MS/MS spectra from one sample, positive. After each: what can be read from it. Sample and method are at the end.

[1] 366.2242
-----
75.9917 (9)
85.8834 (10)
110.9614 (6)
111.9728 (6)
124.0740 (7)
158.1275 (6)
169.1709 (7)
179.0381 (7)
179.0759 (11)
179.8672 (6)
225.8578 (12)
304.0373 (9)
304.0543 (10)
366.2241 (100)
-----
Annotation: Unknown. It comes off at 659 s.

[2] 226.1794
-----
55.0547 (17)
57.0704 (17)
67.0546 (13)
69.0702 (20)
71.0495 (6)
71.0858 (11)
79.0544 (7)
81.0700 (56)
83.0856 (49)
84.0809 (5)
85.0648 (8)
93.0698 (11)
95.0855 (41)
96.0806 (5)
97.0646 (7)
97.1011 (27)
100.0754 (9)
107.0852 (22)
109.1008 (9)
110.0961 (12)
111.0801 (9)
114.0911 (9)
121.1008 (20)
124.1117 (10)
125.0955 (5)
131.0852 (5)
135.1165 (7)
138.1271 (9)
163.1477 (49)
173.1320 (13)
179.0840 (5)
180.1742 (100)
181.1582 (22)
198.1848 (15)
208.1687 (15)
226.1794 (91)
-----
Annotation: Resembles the [M+H-H2O]+ spectrum of FA 13:1;O2 (m/z 227.1642); the precursor differs by +HN -O. Ion formula C13H24NO2+. Suggests O replaced by NH (such as acid to amide). The scaffold is a hypothesis. It comes off at 659 s.
Peaks: 226.1794 = C13H24NO2+ (precursor); 181.1582 = C12H21O+ loss of CH3NO; 180.1742 = C12H22N+ loss of CH2O2; 163.1477 = C12H19+ loss of CH5NO2; 138.1271 = C9H16N+ loss of C4H8O2; 135.1165 = C10H15+ loss of C3H9NO2; 125.0955 = C8H13O+; 124.1117 = C8H14N+; 121.1008 = C9H13+; 114.0911 = C6H12NO+; 111.0801 = C7H11O+; 110.0961 = C7H12N+; 109.1008 = C8H13+; 107.0852 = C8H11+; 100.0754 = C5H10NO+; 97.1011 = C7H13+; 97.0646 = C6H9O+; 96.0806 = C6H10N+; 95.0855 = C7H11+; 93.0698 = C7H9+; 85.0648 = C5H9O+; 84.0809 = C5H10N+; 83.0856 = C6H11+; 81.0700 = C6H9+; 79.0544 = C6H7+; 71.0858 = C5H11+; 71.0495 = C4H7O+; 69.0702 = C5H9+; 67.0546 = C5H7+; 57.0704 = C4H9+; 55.0547 = C4H7+

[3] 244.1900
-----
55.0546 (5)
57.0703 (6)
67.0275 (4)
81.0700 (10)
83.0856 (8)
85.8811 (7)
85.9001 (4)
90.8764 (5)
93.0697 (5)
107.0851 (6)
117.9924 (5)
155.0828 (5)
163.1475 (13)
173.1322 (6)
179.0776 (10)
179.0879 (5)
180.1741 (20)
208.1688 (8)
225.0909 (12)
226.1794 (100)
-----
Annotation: Ion C13H26NO3+, likely [M+H]+ of C13H25NO3; structure open. Likely class: Fatty Acyls. It comes off at 659 s.
Possible structures for C13H25NO3 [M+H]+ (probability): 13-amino-13-oxotridecanoic acid, NC(=O)CCCCCCCCCCCC(=O)O (in silico): 0.21; other: 0.79
Peaks: 226.1794 = C13H24NO2+ loss of H2O; 208.1688 = C13H22NO+ loss of 2 H2O; 180.1741 = C12H22N+ loss of CH2O2 + H2O; 173.1322 = C13H17+ loss of H9NO3; 163.1475 = C12H19+ loss of CH7NO3; 107.0851 = C8H11+; 93.0697 = C7H9+; 83.0856 = C6H11+; 81.0700 = C6H9+; 57.0703 = C4H9+; 55.0546 = C4H7+

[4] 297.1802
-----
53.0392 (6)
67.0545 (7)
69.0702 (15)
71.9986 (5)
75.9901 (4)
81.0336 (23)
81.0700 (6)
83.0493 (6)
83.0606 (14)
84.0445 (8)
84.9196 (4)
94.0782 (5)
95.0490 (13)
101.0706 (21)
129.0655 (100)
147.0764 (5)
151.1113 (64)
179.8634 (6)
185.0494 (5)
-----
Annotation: Ion C15H25N2O4+, likely [M+H]+ of C15H24N2O4; structure open. Likely class: Carboxylic acids and derivatives. It comes off at 663 s.
Peaks: 151.1113 = C10H15O+; 147.0764 = C5H11N2O3+; 129.0655 = C5H9N2O2+; 101.0706 = C4H9N2O+; 95.0490 = C6H7O+; 84.0445 = C4H6NO+; 83.0606 = C4H7N2+; 83.0493 = C5H7O+; 81.0700 = C6H9+; 81.0336 = C5H5O+; 69.0702 = C5H9+; 67.0545 = C5H7+; 53.0392 = C4H5+

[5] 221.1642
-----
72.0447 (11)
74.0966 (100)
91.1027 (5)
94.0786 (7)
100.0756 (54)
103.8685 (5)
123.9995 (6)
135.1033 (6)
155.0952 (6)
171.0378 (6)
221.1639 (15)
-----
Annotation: Ion C13H21N2O+, likely [M+H]+ of C13H20N2O; structure open. Likely class: Benzene and substituted derivatives. It comes off at 668 s.
Possible structures for C13H20N2O [M+H]+ (probability): 3-(2,6-dimethylphenyl)-1,1-diethylurea, CCN(CC)C(=O)Nc1c(C)cccc1C: 0.19; 3-(2,5-dimethylphenyl)-1,1-diethylurea, CCN(CC)C(=O)Nc1cc(C)ccc1C: 0.06; 1,1-diethyl-3-[(3-methylphenyl)methyl]urea, CCN(CC)C(=O)NCc1cccc(C)c1: 0.04; other: 0.71
Peaks: 221.1639 = C13H21N2O+ (precursor); 100.0756 = C5H10NO+; 74.0966 = C4H12N+; 72.0447 = C3H6NO+

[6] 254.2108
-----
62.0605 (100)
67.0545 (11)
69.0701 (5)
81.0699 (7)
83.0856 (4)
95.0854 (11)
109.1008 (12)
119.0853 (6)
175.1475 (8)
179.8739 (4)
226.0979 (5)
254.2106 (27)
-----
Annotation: [M+H]+ of NAE 13:2, C15H27NO2 (rule-based lipid annotation). It comes off at 669 s.
Peaks: 254.2106 = C15H28NO2+ (precursor); 175.1475 = C13H19+ loss of C2H9NO2; 119.0853 = C9H11+; 109.1008 = C8H13+; 95.0854 = C7H11+; 83.0856 = C6H11+; 81.0699 = C6H9+; 69.0701 = C5H9+; 67.0545 = C5H7+; 62.0605 = C2H8NO+

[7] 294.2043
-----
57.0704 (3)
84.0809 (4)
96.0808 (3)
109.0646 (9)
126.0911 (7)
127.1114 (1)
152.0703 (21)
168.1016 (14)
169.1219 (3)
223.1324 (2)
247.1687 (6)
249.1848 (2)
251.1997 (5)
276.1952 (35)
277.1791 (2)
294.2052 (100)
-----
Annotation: Ion C17H28NO3+, likely [M+H]+ of C17H27NO3; structure open. Likely class: Pyrans. It comes off at 671 s.
Peaks: 294.2052 = C17H28NO3+ (precursor); 277.1791 = C17H25O3+ loss of NH3; 276.1952 = C17H26NO2+ loss of H2O; 251.1997 = C16H27O2+ loss of HNCO; 249.1848 = C16H25O2+ loss of CH3NO; 247.1687 = C16H23O2+ loss of CH5NO; 223.1324 = C13H19O3+ loss of C4H9N; 169.1219 = C10H17O2+; 168.1016 = C9H14NO2+; 152.0703 = C8H10NO2+; 127.1114 = C8H15O+; 126.0911 = C7H12NO+; 109.0646 = C7H9O+; 96.0808 = C6H10N+; 84.0809 = C5H10N+; 57.0704 = C4H9+

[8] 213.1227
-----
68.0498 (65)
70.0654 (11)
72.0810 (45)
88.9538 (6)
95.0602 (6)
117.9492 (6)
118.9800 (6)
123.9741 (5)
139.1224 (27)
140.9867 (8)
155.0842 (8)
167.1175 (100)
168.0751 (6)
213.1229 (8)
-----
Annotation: Ion C10H17N2O3+, likely [M+H]+ of C10H16N2O3; structure open. Likely class: Carboxylic acids and derivatives. It comes off at 675 s.
Possible structures for C10H16N2O3 [M+H]+ (probability): CC(C)C(NC(=O)C1CCC=N1)C(=O)O (in silico): 0.14; other: 0.86
Peaks: 213.1229 = C10H17N2O3+ (precursor); 167.1175 = C9H15N2O+ loss of CH2O2; 139.1224 = C8H15N2+ loss of C2H2O3; 95.0602 = C5H7N2+; 72.0810 = C4H10N+; 70.0654 = C4H8N+; 68.0498 = C4H6N+

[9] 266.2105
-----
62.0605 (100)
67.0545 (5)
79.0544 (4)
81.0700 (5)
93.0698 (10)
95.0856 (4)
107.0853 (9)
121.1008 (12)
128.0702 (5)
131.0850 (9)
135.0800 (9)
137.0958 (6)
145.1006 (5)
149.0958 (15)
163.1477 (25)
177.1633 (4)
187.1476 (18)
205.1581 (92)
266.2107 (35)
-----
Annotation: Level 3: NAE 14:3 | C16H27NO2 | [M+H]+. It comes off at 677 s.
Peaks: 266.2107 = C16H28NO2+ (precursor); 205.1581 = C14H21O+ loss of C2H7NO; 187.1476 = C14H19+ loss of C2H9NO2; 177.1633 = C13H21+ loss of C3H7NO2; 163.1477 = C12H19+; 149.0958 = C10H13O+; 145.1006 = C11H13+; 137.0958 = C9H13O+; 135.0800 = C9H11O+; 131.0850 = C10H11+; 128.0702 = C6H10NO2+; 121.1008 = C9H13+; 107.0853 = C8H11+; 95.0856 = C7H11+; 93.0698 = C7H9+; 81.0700 = C6H9+; 79.0544 = C6H7+; 67.0545 = C5H7+; 62.0605 = C2H8NO+

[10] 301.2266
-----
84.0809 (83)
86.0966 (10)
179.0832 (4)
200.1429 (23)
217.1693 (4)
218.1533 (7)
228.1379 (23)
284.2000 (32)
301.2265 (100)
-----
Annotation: Composition C19H29N2O+; not identified further. It comes off at 680 s.
Peaks: 301.2265 = C19H29N2O+ (precursor); 284.2000 = C19H26NO+ loss of NH3; 228.1379 = C15H18NO+ loss of C4H11N; 218.1533 = C14H20NO+ loss of C5H9N; 217.1693 = C14H21N2+ loss of C5H8O; 200.1429 = C14H18N+; 86.0966 = C5H12N+; 84.0809 = C5H10N+

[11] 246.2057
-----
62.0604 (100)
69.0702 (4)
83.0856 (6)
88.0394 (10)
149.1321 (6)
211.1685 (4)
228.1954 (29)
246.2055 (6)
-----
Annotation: Ion C13H28NO3+, likely [M+H]+ of C13H27NO3; structure open. It comes off at 681 s.
Possible structures for C13H27NO3 [M+H]+ (probability): CCCCCCCCC(O)CC(=O)NCCO (in silico): 0.17; other: 0.83
Peaks: 246.2055 = C13H28NO3+ (precursor); 228.1954 = C13H26NO2+ loss of H2O; 211.1685 = C13H23O2+ loss of H2O + NH3; 149.1321 = C11H17+ loss of C2H11NO3; 88.0394 = C3H6NO2+; 83.0856 = C6H11+; 69.0702 = C5H9+; 62.0604 = C2H8NO+

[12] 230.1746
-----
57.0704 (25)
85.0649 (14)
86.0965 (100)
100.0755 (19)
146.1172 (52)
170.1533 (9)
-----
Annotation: Ion C12H24NO3+, likely [M+H]+ of C12H23NO3; structure open. Likely class: Carboxylic acids and derivatives. It comes off at 683 s.
Peaks: 170.1533 = C10H20NO+ loss of C2H4O2; 146.1172 = C7H16NO2+ loss of C5H8O; 100.0755 = C5H10NO+; 86.0965 = C5H12N+; 85.0649 = C5H9O+; 57.0704 = C4H9+

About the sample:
Method: positive ionization, MS/MS, C18 HPLC-HRMS
Run type: pooled QC
Project: Comparative metabolomics with Metaboseek reveals functions of peroxisomal alpha-oxidation in C. elegans
